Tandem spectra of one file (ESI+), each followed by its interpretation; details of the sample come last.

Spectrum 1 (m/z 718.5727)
Dominant, 30-100%: m/z 184.0730 [C5H15NO4P+]
Minor, 0-5%: m/z 86.0968 577.5170
Assignment: Ion C40H81NO7P+, likely [M+H]+ of C40H80NO7P; structure open. Class: Glycerophospholipids. RT 1005 s. Energy setting: 25.

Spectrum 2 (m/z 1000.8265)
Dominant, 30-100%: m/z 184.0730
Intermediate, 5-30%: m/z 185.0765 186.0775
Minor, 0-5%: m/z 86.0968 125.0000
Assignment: Unknown. RT 1006 s. Energy setting: 25.

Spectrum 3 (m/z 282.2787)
Dominant, 30-100%: m/z 282.2784 [precursor]
Intermediate, 5-30%: m/z 97.1015 [C7H13+ (loss of C11H23NO)] 247.2417 [C18H31+ (loss of H2O + NH3)] 265.2521 [C18H33O+ (loss of NH3)]
Minor, 0-5%: m/z 81.0703 [C6H9+] 83.0859 [C6H11+ (loss of C12H25NO)] 89.0601 95.0858 [C7H11+ (loss of C11H25NO)] 100.0757 [C5H10NO+ (loss of C13H26)] 107.0853 [C8H11+ (loss of C10H25NO)] 109.1014 [C8H13+ (loss of C10H23NO)] 111.0805 [C7H11O+ (loss of C11H25N)] 111.1170 [C8H15+ (loss of C10H21NO)] 114.0913 [C6H12NO+ (loss of C12H24)] 121.1010 [C9H13+ (loss of C9H23NO)] 123.1169 [C9H15+ (loss of C9H21NO)] 125.1321 [C9H17+ (loss of C9H19NO)] 128.1072 [C7H14NO+ (loss of C11H22)] 135.1166 [C10H15+ (loss of C8H21NO)] 142.1222 [C8H16NO+ (loss of C10H20)] 149.1320 [C11H17+ (loss of C7H19NO)] 163.1479
Assignment: The ion is C18H36NO+. Class: Fatty Acyls. Possibly formed in the source. RT 1006 s. Energy setting: 25.

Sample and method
Organism: Homo sapiens
Mass spectrometer: ABI Sciex 6600 TripleTOF
Genotype: circLARP2 knockout
Strain: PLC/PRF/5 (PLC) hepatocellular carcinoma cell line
Material: Cultured cells
This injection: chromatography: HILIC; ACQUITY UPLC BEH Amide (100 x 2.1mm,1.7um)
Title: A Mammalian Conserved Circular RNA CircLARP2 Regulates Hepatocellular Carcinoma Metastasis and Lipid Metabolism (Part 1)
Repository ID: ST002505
